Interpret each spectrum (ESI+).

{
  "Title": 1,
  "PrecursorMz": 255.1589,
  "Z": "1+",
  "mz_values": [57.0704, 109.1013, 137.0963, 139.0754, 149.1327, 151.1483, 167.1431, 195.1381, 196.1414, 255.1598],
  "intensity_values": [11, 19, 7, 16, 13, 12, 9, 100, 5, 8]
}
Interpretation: Composition C14H23O4+; not identified further. Estimated probability 0.99. RT = 3.4 min.
Peak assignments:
- 57.0704 C4H9+
- 109.1013 C8H13+
- 137.0963 C9H13O+
- 139.0754 C8H11O2+
- 149.1327 C11H17+
- 151.1483 C11H19+
- 167.1431 C11H19O+
- 195.1381 C12H19O2+
- 255.1598 C14H23O4+ (precursor)

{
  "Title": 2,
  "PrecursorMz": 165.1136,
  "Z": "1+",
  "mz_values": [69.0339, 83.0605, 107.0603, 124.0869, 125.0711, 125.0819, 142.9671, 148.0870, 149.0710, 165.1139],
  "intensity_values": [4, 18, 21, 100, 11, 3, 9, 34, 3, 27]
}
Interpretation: Composition C8H13N4+; not identified further. Estimated probability 1.00. RT = 3.5 min.
Peak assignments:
- 83.0605 C4H7N2+
- 107.0603 C6H7N2+
- 124.0869 C6H10N3+
- 148.0870 C8H10N3+
- 165.1139 C8H13N4+ (precursor)

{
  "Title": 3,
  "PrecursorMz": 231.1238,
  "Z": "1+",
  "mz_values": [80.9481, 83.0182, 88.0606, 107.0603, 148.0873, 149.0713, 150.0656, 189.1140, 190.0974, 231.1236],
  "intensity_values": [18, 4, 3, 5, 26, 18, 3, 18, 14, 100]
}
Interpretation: Composition C12H15N4O+; not identified further. Estimated probability 1.00. RT = 4.4 min.
Peak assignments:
- 107.0603 C6H7N2+
- 148.0873 C8H10N3+
- 149.0713 C8H9N2O+
- 150.0656 C7H8N3O+
- 189.1140 C10H13N4+
- 190.0974 C10H12N3O+
- 231.1236 C12H15N4O+ (precursor)

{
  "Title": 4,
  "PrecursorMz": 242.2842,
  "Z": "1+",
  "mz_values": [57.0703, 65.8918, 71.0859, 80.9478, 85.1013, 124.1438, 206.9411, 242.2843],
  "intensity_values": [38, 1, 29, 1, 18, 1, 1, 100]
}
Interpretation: Composition C16H36N+; not identified further. Estimated probability 1.00. RT = 4.7 min.
Peak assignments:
- 57.0703 C4H9+
- 71.0859 C5H11+
- 85.1013 C6H13+
- 242.2843 C16H36N+ (precursor)

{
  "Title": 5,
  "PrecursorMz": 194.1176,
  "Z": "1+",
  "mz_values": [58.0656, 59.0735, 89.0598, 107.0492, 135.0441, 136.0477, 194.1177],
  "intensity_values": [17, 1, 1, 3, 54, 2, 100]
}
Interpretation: C11H16NO2+; most likely C11H16NO2 as [M]+. No structure assigned. Estimated probability 0.88. RT = 3.0 min.
Possible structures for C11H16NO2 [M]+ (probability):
- 57% (4-carboxyphenyl)methyl-trimethylazanium, C[N+](C)(C)Cc1ccc(C(=O)O)cc1
- 6% (3-carboxyphenyl)methyl-trimethylazanium, C[N+](C)(C)Cc1cccc(C(=O)O)c1
- 37% not listed
Peak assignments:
- 58.0656 C3H8N+
- 107.0492 C7H7O+
- 135.0441 C8H7O2+
- 194.1177 C11H16NO2+ (precursor)

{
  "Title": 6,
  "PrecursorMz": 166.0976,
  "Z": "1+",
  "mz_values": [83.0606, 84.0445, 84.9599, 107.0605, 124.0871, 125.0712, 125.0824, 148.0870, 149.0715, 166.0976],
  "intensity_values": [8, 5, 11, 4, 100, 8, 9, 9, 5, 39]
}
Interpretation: C8H12N3O+; most likely C8H11N3O as [M+H]+. No structure assigned. Estimated probability 0.88. RT = 5.2 min.
Possible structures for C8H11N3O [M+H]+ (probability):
- 9% N-(2,5-dimethylpyrimidin-4-yl)acetamide, CC(=O)Nc1nc(C)ncc1C (in silico)
- 4% CC(=O)Nc1cnc(C)nc1C (in silico)
- 4% CC(=O)Nc1nc(C)cnc1C (in silico)
- 83% not listed
Peak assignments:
- 83.0606 C4H7N2+
- 84.0445 C4H6NO+
- 124.0871 C6H10N3+
- 125.0712 C6H9N2O+
- 148.0870 C8H10N3+
- 149.0715 C8H9N2O+
- 166.0976 C8H12N3O+ (precursor)

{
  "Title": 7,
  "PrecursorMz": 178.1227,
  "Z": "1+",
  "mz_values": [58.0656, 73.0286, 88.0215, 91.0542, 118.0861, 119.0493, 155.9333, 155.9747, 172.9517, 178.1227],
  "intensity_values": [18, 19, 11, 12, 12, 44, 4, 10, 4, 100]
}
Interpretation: Composition C11H16NO+; not identified further. Estimated probability 1.00. RT = 2.1 min.
Possible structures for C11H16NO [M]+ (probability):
- 40% trimethyl(phenacyl)azanium, C[N+](C)(C)CC(=O)c1ccccc1
- 14% (2-formylphenyl)methyl-trimethylazanium, C[N+](C)(C)Cc1ccccc1C=O
- 10% (3-formylphenyl)methyl-trimethylazanium, C[N+](C)(C)Cc1cccc(C=O)c1
- 3% (4-formylphenyl)methyl-trimethylazanium, C[N+](C)(C)Cc1ccc(C=O)cc1
- 33% not listed
Peak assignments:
- 58.0656 C3H8N+
- 91.0542 C7H7+
- 119.0493 C8H7O+
- 178.1227 C11H16NO+ (precursor)

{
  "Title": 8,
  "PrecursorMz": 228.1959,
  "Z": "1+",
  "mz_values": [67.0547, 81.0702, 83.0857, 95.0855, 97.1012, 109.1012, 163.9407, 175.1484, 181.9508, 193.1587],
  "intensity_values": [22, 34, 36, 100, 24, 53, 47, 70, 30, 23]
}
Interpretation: Composition C13H26NO2+; not identified further. Estimated probability 1.00. RT = 3.3 min.
Peak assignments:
- 67.0547 C5H7+
- 81.0702 C6H9+
- 83.0857 C6H11+
- 95.0855 C7H11+
- 97.1012 C7H13+
- 109.1012 C8H13+
- 175.1484 C13H19+
- 193.1587 C13H21O+

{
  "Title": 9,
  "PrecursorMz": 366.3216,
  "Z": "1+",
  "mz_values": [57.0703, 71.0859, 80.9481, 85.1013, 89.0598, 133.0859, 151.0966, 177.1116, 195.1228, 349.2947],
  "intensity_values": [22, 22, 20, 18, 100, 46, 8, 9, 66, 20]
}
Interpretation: C19H44NO5+; most likely C19H40O5 as [M+NH4]+. No structure assigned. Estimated probability 0.97. RT = 4.7 min.
Possible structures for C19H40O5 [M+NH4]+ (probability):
- 49% 2-[2-[2-(2-undecoxyethoxy)ethoxy]ethoxy]ethanol, CCCCCCCCCCCOCCOCCOCCOCCO
- 51% not listed
Peak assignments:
- 57.0703 C4H9+
- 71.0859 C5H11+
- 85.1013 C6H13+
- 151.0966 C6H15O4+
- 195.1228 C8H19O5+
- 349.2947 C19H41O5+

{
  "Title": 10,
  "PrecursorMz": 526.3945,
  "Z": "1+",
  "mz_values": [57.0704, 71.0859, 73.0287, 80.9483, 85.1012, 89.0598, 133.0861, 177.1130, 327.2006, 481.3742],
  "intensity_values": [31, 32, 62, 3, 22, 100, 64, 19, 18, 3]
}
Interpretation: C26H56NO9+; most likely C26H52O9 as [M+NH4]+. No structure assigned. Class: Carboxylic acids and derivatives. Estimated probability 0.96. RT = 5.0 min.
Possible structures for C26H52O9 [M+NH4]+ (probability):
- 9% CCCCCCCCCCCOCCOCCOCCOCCOCCOCCOCCOC=O (in silico)
- 6% CCCCCCCCCCCC(=O)OCCOCCOCCOCCOCCOCCOCCO
- 85% not listed
Peak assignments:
- 57.0704 C4H9+
- 71.0859 C5H11+
- 73.0287 C3H5O2+
- 85.1012 C6H13+
- 89.0598 C4H9O2+
- 133.0861 C6H13O3+
- 177.1130 C8H17O4+
- 327.2006 C14H31O8+

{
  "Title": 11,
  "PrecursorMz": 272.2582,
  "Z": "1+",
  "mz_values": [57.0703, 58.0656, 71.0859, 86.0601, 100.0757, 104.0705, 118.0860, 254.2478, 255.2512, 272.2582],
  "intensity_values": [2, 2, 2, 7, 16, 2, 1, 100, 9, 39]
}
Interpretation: C16H34NO2+; most likely C16H33NO2 as [M+H]+. No structure assigned. Estimated probability 0.81. RT = 3.6 min.
Possible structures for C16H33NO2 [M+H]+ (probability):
- 11% CCCCCCCCCCCCN1CCOC(O)C1 (in silico)
- 89% not listed
Peak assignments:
- 86.0601 C4H8NO+
- 100.0757 C5H10NO+
- 254.2478 C16H32NO+
- 272.2582 C16H34NO2+ (precursor)

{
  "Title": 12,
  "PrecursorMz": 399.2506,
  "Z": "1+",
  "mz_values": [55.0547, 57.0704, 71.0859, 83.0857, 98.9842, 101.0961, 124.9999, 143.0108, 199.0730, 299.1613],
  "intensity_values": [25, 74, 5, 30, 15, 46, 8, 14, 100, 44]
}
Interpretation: C18H39O7P, seen as [M+H]+; assigned to Tri(butoxyethyl)phosphate, CCCCOCCOP(=O)(OCCOCCCC)OCCOCCCC. Estimated probability 0.97. RT = 4.5 min.
Possible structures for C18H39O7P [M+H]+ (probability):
- 97% Tri(butoxyethyl)phosphate, CCCCOCCOP(=O)(OCCOCCCC)OCCOCCCC
- 3% not listed
Peak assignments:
- 55.0547 C4H7+
- 57.0704 C4H9+ (piece *CCCC)
- 71.0859 C5H11+
- 83.0857 C6H11+
- 98.9842 H4O4P+
- 101.0961 C6H13O+ (piece *CCOCCCC)
- 124.9999 C2H6O4P+
- 143.0108 C2H8O5P+
- 199.0730 C6H16O5P+
- 299.1613 C12H28O6P+ (piece *OP(=O)(OCCOCCCC)OCCOCCCC)

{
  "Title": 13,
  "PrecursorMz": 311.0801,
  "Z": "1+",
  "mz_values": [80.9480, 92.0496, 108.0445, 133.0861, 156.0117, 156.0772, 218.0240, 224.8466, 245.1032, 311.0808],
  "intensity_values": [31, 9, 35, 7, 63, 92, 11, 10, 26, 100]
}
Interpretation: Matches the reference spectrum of Sulfadimethoxine. Formula C12H14N4O4S, ion [M+H]+, structure COc1nc(NS(=O)(=O)c2ccc(N)cc2)cc(OC)n1. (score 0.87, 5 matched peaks). RT = 2.5 min.
Peak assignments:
- 108.0445 C6H6NO+
- 156.0117 C6H6NO2S+ (piece *S(=O)(=O)c1ccc(N)cc1)
- 156.0772 C6H10N3O2+ (piece *Nc1cc(OC)nc(OC)n1)
- 218.0240 C6H8N3O4S+ (piece *S(=O)(=O)Nc1cc(OC)nc(OC)n1)
- 245.1032 C12H13N4O2+
- 311.0808 C12H15N4O4S+ (precursor)

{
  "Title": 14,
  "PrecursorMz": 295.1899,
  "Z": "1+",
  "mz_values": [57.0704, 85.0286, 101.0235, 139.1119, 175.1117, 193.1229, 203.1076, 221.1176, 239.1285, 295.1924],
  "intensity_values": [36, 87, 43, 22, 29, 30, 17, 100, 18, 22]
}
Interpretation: C17H27O4+; most likely C17H26O4 as [M+H]+. No structure assigned. Estimated probability 0.88. RT = 3.8 min.
Peak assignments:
- 57.0704 C4H9+
- 85.0286 C4H5O2+
- 101.0235 C4H5O3+
- 139.1119 C9H15O+
- 175.1117 C12H15O+
- 193.1229 C12H17O2+
- 221.1176 C13H17O3+
- 239.1285 C13H19O4+
- 295.1924 C17H27O4+ (precursor)

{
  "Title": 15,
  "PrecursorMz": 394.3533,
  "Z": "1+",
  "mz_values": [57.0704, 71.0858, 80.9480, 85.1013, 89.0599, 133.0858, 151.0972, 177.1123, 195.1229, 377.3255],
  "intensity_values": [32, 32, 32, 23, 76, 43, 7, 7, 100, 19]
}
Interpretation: C21H48NO5+; most likely C21H44O5 as [M+NH4]+. No structure assigned. Estimated probability 0.97. RT = 5.0 min.
Possible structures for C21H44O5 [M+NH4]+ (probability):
- 30% 2-[2-[2-(2-tridecoxyethoxy)ethoxy]ethoxy]ethanol, CCCCCCCCCCCCCOCCOCCOCCOCCO
- 5% 2-[2-[2-[2-(11-methyldodecoxy)ethoxy]ethoxy]ethoxy]ethanol, CC(C)CCCCCCCCCCOCCOCCOCCOCCO
- 65% not listed
Peak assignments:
- 57.0704 C4H9+
- 71.0858 C5H11+
- 85.1013 C6H13+
- 151.0972 C6H15O4+
- 195.1229 C8H19O5+
- 377.3255 C21H45O5+

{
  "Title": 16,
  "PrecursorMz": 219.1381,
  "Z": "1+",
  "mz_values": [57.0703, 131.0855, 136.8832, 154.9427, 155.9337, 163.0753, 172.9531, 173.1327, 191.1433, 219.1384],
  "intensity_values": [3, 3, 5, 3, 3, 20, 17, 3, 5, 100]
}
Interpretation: Composition C14H19O2+; not identified further. Estimated probability 0.96. RT = 3.5 min.
Peak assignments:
- 57.0703 C4H9+
- 131.0855 C10H11+
- 163.0753 C10H11O2+
- 173.1327 C13H17+
- 191.1433 C13H19O+
- 219.1384 C14H19O2+ (precursor)

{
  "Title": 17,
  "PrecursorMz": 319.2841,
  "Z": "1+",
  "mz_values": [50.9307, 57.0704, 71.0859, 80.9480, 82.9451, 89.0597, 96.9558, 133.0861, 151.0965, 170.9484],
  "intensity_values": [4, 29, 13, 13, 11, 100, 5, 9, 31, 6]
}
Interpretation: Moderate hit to Triethylene Glycol Monododecyl Ether, CCCCCCCCCCCCOCCOCCOCCO; C18H38O4 as [M+H]+. The formula is firmer than the structure. The spectrum does not place double bonds or branches. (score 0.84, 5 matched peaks). RT = 5.0 min.
Peak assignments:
- 57.0704 C4H9+
- 71.0859 C5H11+
- 151.0965 C6H15O4+

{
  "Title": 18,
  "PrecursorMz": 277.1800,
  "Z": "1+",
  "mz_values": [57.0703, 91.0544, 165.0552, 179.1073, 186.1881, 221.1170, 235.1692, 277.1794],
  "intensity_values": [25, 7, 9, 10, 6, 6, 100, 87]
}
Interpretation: Composition C17H25O3+; not identified further. Estimated probability 0.99. RT = 4.5 min.
Peak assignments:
- 57.0703 C4H9+
- 91.0544 C7H7+
- 165.0552 C9H9O3+
- 179.1073 C11H15O2+
- 221.1170 C13H17O3+
- 235.1692 C15H23O2+
- 277.1794 C17H25O3+ (precursor)

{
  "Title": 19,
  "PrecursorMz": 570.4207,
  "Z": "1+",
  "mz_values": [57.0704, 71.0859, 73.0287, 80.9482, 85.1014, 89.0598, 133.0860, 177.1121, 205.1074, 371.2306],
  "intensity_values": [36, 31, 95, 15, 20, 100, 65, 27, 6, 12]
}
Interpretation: C28H60NO10+; most likely C28H56O10 as [M+NH4]+. No structure assigned. Estimated probability 0.90. RT = 5.0 min.
Possible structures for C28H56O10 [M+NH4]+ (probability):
- 25% CCCCCCCCCCCC(=O)OCCOCCOCCOCCOCCOCCOCCOCCO
- 75% not listed
Peak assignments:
- 57.0704 C4H9+
- 71.0859 C5H11+
- 73.0287 C3H5O2+
- 85.1014 C6H13+
- 89.0598 C4H9O2+
- 133.0860 C6H13O3+
- 177.1121 C8H17O4+
- 205.1074 C9H17O5+

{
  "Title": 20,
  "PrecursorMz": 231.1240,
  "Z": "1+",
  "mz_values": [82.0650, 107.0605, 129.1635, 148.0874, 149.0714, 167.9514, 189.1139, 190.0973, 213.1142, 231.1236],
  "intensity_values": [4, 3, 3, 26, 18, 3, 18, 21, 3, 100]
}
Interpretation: Composition C12H15N4O+; not identified further. Estimated probability 1.00. RT = 4.7 min.
Peak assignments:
- 82.0650 C5H8N+
- 107.0605 C6H7N2+
- 148.0874 C8H10N3+
- 149.0714 C8H9N2O+
- 189.1139 C10H13N4+
- 190.0973 C10H12N3O+
- 213.1142 C12H13N4+
- 231.1236 C12H15N4O+ (precursor)

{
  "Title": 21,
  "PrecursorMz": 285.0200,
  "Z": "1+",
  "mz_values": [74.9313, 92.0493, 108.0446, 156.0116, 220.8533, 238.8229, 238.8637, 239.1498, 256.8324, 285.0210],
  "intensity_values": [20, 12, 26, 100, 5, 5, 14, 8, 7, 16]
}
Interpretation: [M+H]+ of C10H9ClN4O2S: Sulfachloropyridazine, Nc1ccc(S(=O)(=O)Nc2ccc(Cl)nn2)cc1, or an isomer much like it. Estimated probability 0.98. RT = 1.9 min.
Possible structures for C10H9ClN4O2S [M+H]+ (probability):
- 44% Sulfachloropyridazine, Nc1ccc(S(=O)(=O)Nc2ccc(Cl)nn2)cc1
- 34% Sulfaclozine, Nc1ccc(S(=O)(=O)Nc2cncc(Cl)n2)cc1
- 6% sulfachlorpyrazine, Nc1ccc(S(=O)(=O)Nc2cnc(Cl)cn2)cc1
- 4% 4-amino-N-(3-chloropyrazin-2-yl)benzenesulfonamide, Nc1ccc(S(=O)(=O)Nc2nccnc2Cl)cc1
- 12% not listed
Peak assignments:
- 92.0493 C6H6N+
- 108.0446 C6H6NO+
- 156.0116 C6H6NO2S+
- 285.0210 C10H10ClN4O2S+ (precursor)

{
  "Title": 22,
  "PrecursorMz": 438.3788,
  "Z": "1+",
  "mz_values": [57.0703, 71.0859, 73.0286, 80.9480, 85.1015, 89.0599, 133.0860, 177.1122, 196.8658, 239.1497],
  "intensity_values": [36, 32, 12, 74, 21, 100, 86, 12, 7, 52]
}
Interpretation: C23H52NO6+; most likely C23H48O6 as [M+NH4]+. No structure assigned. Class: Organooxygen compounds. Estimated probability 0.94. RT = 5.1 min.
Possible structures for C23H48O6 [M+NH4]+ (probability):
- 30% 2-[2-[2-[2-(2-tridecoxyethoxy)ethoxy]ethoxy]ethoxy]ethanol, CCCCCCCCCCCCCOCCOCCOCCOCCOCCO
- 70% not listed
Peak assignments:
- 57.0703 C4H9+
- 71.0859 C5H11+
- 73.0286 C3H5O2+
- 85.1015 C6H13+
- 239.1497 C10H23O6+

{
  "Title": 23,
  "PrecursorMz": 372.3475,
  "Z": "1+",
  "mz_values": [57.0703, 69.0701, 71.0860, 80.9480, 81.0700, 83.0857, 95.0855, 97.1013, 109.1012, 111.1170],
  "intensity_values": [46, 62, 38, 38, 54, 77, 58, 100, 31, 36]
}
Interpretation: Composition C22H46NO3+; not identified further. Estimated probability 0.99. RT = 4.6 min.
Peak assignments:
- 57.0703 C4H9+
- 69.0701 C5H9+
- 71.0860 C5H11+
- 81.0700 C6H9+
- 83.0857 C6H11+
- 95.0855 C7H11+
- 97.1013 C7H13+
- 109.1012 C8H13+
- 111.1170 C8H15+

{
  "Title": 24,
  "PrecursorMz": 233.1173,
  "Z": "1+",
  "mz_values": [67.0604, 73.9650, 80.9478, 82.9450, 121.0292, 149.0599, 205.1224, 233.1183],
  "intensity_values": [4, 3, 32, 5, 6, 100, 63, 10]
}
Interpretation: Composition C14H17O3+; not identified further. Estimated probability 1.00. RT = 3.2 min.
Peak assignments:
- 121.0292 C7H5O2+
- 149.0599 C9H9O2+
- 205.1224 C13H17O2+
- 233.1183 C14H17O3+ (precursor)

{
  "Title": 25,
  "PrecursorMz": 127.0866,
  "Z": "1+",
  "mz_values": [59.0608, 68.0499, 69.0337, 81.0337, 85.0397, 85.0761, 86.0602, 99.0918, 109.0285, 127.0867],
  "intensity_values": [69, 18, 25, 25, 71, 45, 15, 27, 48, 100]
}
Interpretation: C6H11N2O+; most likely C6H10N2O as [M+H]+. No structure assigned. Estimated probability 0.92. RT = 5.1 min.
Possible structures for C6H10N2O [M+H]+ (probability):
- 51% 2,4-dimethyl-4,5-dihydro-1H-pyrimidin-6-one, CC1=NC(C)CC(=O)N1
- 12% 2,5-dimethyl-4,5-dihydro-1H-pyrimidin-6-one, CC1=NCC(C)C(=O)N1
- 5% 2-methyl-1,4,5,6-tetrahydro-1,3-diazepin-7-one, CC1=NCCCC(=O)N1
- 32% not listed
Peak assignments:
- 59.0608 C2H7N2+
- 68.0499 C4H6N+
- 69.0337 C4H5O+
- 81.0337 C5H5O+
- 85.0397 C3H5N2O+
- 85.0761 C4H9N2+
- 86.0602 C4H8NO+
- 99.0918 C5H11N2+
- 127.0867 C6H11N2O+ (precursor)

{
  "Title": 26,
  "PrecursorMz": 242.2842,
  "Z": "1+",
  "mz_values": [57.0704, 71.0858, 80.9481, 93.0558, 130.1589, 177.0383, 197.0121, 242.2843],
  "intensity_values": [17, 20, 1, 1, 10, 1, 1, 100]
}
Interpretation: Composition C16H36N+; not identified further. Estimated probability 1.00. RT = 3.7 min.
Peak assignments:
- 57.0704 C4H9+
- 71.0858 C5H11+
- 130.1589 C8H20N+
- 242.2843 C16H36N+ (precursor)

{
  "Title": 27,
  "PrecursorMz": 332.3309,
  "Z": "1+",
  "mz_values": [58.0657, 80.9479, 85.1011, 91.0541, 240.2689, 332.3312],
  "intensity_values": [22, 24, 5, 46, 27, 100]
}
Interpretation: [M]+ of C23H42N: Benzyl-dimethyl-tetradecylammonium, CCCCCCCCCCCCCC[N+](C)(C)Cc1ccccc1, or an isomer much like it. Estimated probability 0.99. RT = 4.2 min.
Possible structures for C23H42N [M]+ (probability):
- 99% Benzyl-dimethyl-tetradecylammonium, CCCCCCCCCCCCCC[N+](C)(C)Cc1ccccc1
- 1% not listed
Peak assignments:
- 58.0657 C3H8N+
- 85.1011 C6H13+
- 91.0541 C7H7+
- 240.2689 C16H34N+
- 332.3312 C23H42N+ (precursor)

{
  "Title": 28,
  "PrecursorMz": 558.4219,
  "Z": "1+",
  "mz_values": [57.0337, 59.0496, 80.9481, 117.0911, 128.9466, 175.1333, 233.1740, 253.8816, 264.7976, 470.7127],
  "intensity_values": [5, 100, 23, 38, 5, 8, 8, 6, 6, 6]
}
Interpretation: C27H56O10, seen as [M+NH4]+; assigned to PPG (9), CC(O)COC(C)COC(C)COC(C)COC(C)COC(C)COC(C)COC(C)COC(C)CO. Class: Organooxygen compounds. Estimated probability 0.94. RT = 3.5 min.
Possible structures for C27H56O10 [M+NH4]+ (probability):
- 94% PPG (9), CC(O)COC(C)COC(C)COC(C)COC(C)COC(C)COC(C)COC(C)COC(C)CO
- 6% not listed
Peak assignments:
- 57.0337 C3H5O+
- 59.0496 C3H7O+
- 117.0911 C6H13O2+
- 175.1333 C9H19O3+
- 233.1740 C12H25O4+

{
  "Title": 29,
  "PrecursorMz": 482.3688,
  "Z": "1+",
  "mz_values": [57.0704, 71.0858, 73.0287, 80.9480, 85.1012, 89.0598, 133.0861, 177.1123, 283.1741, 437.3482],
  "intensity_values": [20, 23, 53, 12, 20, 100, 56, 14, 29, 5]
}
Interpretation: C24H52NO8+; most likely C24H48O8 as [M+NH4]+. No structure assigned. Estimated probability 0.95. RT = 5.1 min.
Possible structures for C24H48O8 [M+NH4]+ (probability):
- 6% CCCCCCCCCCCOCCOCCOCCOCCOCCOCCOC=O (in silico)
- 4% CCCCCCCCCCCC(=O)OCCOCCOCCOCCOCCOCCO
- 90% not listed
Peak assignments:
- 57.0704 C4H9+
- 71.0858 C5H11+
- 73.0287 C3H5O2+
- 85.1012 C6H13+
- 89.0598 C4H9O2+
- 133.0861 C6H13O3+
- 177.1123 C8H17O4+
- 283.1741 C12H27O7+
- 437.3482 C23H49O7+

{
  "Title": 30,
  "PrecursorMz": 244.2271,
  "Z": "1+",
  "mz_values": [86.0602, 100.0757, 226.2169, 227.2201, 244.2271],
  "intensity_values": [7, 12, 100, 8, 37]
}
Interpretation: C14H30NO2+; most likely C14H29NO2 as [M+H]+. No structure assigned. Estimated probability 0.95. RT = 3.1 min.
Peak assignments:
- 86.0602 C4H8NO+
- 100.0757 C5H10NO+
- 226.2169 C14H28NO+
- 244.2271 C14H30NO2+ (precursor)

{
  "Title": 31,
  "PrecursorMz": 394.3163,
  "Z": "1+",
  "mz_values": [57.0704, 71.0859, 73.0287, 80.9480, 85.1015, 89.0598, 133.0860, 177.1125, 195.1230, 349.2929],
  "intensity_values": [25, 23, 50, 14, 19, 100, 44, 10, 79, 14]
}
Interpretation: C20H44NO6+; most likely C20H40O6 as [M+NH4]+. No structure assigned. Class: Carboxylic acids and derivatives. Estimated probability 0.96. RT = 5.1 min.
Peak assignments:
- 57.0704 C4H9+
- 71.0859 C5H11+
- 73.0287 C3H5O2+
- 85.1015 C6H13+
- 89.0598 C4H9O2+
- 133.0860 C6H13O3+
- 177.1125 C8H17O4+
- 195.1230 C8H19O5+
- 349.2929 C19H41O5+

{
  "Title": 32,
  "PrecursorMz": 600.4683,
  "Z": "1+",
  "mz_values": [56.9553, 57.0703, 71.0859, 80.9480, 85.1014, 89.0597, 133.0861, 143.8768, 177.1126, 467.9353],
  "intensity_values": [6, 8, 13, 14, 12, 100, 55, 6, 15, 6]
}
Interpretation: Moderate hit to Polidocanol, CCCCCCCCCCCCOCCOCCOCCOCCOCCOCCOCCOCCOCCO; C30H62O10 as [M+NH4]+. The formula is firmer than the structure. Chain isomers are possible. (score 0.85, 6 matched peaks). RT = 4.9 min.
Peak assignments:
- 57.0703 C4H9+
- 71.0859 C5H11+
- 85.1014 C6H13+
- 89.0597 C4H9O2+
- 133.0861 C6H13O3+
- 177.1126 C8H17O4+

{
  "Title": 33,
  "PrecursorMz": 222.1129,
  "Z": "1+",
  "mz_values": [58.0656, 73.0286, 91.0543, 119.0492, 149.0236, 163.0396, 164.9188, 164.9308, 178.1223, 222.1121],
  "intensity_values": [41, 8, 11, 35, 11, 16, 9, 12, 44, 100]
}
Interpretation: Composition C12H16NO3+; not identified further. Estimated probability 1.00. RT = 3.9 min.
Possible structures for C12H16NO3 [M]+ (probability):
- 9% C[N+](C)(C)CC(=O)c1ccc(C(=O)O)cc1 (in silico)
- 7% C[N+](C)(C)C(C(=O)O)C(=O)c1ccccc1 (in silico)
- 84% not listed
Peak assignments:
- 58.0656 C3H8N+
- 73.0286 C3H5O2+
- 91.0543 C7H7+
- 119.0492 C8H7O+
- 149.0236 C8H5O3+
- 163.0396 C9H7O3+
- 178.1223 C11H16NO+
- 222.1121 C12H16NO3+ (precursor)

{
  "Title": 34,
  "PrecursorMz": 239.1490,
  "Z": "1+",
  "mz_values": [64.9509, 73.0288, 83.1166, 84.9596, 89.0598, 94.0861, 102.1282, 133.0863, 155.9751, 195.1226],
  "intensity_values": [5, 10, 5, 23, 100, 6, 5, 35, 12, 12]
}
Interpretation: C10H23O6+; most likely C10H22O6 as [M+H]+. No structure assigned. Class: Organooxygen compounds. Estimated probability 0.96. RT = 0.1 min.
Possible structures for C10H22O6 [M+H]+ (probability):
- 30% pentaethylene glycol, OCCOCCOCCOCCOCCO
- 70% not listed
Peak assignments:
- 73.0288 C3H5O2+
- 89.0598 C4H9O2+
- 133.0863 C6H13O3+
- 195.1226 C8H19O5+

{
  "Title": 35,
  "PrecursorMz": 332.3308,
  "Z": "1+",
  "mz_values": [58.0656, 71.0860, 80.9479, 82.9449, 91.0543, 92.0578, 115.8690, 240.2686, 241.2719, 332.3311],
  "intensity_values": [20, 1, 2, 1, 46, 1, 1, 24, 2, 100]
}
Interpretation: Composition C23H42N+; not identified further. Class: Benzene and substituted derivatives. Estimated probability 1.00. RT = 5.0 min.
Peak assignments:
- 58.0656 C3H8N+
- 91.0543 C7H7+
- 240.2686 C16H34N+
- 332.3311 C23H42N+ (precursor)

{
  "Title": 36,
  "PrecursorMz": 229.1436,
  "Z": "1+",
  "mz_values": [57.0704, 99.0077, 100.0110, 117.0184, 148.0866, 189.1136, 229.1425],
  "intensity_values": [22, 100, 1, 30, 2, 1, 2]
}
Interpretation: C12H21O4+; most likely C12H20O4 as [M+H]+. No structure assigned. Estimated probability 0.99. RT = 4.2 min.
Possible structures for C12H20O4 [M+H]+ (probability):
- 30% bis(2-methylpropyl) (E)-but-2-enedioate, CC(C)COC(=O)C=CC(=O)OCC(C)C
- 29% Dibutyl maleate, CCCCOC(=O)C=CC(=O)OCCCC
- 5% bis(2-methylpropyl) 2-methylidenepropanedioate, C=C(C(=O)OCC(C)C)C(=O)OCC(C)C
- 36% not listed
Peak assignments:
- 57.0704 C4H9+
- 99.0077 C4H3O3+
- 117.0184 C4H5O4+
- 229.1425 C12H21O4+ (precursor)

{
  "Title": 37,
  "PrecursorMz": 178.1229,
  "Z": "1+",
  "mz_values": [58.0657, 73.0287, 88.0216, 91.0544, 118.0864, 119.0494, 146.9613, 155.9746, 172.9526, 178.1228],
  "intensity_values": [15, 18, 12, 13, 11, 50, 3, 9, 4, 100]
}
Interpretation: Composition C11H16NO+; not identified further. Estimated probability 1.00. RT = 1.7 min.
Possible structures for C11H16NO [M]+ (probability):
- 40% trimethyl(phenacyl)azanium, C[N+](C)(C)CC(=O)c1ccccc1
- 14% (2-formylphenyl)methyl-trimethylazanium, C[N+](C)(C)Cc1ccccc1C=O
- 10% (3-formylphenyl)methyl-trimethylazanium, C[N+](C)(C)Cc1cccc(C=O)c1
- 3% (4-formylphenyl)methyl-trimethylazanium, C[N+](C)(C)Cc1ccc(C=O)cc1
- 33% not listed
Peak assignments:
- 58.0657 C3H8N+
- 91.0544 C7H7+
- 119.0494 C8H7O+
- 178.1228 C11H16NO+ (precursor)

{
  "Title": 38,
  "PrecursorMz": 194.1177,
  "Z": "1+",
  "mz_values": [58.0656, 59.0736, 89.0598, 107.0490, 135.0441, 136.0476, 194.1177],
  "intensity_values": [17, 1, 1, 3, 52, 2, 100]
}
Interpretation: C11H16NO2+; most likely C11H16NO2 as [M]+. No structure assigned. Estimated probability 0.88. RT = 3.3 min.
Possible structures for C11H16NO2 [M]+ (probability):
- 57% (4-carboxyphenyl)methyl-trimethylazanium, C[N+](C)(C)Cc1ccc(C(=O)O)cc1
- 6% (3-carboxyphenyl)methyl-trimethylazanium, C[N+](C)(C)Cc1cccc(C(=O)O)c1
- 37% not listed
Peak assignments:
- 58.0656 C3H8N+
- 107.0490 C7H7O+
- 135.0441 C8H7O2+
- 194.1177 C11H16NO2+ (precursor)

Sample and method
Acquired on: Q Exactive
Run type: blank
Method: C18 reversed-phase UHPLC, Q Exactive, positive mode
Project: EMP 500 Metabolomics
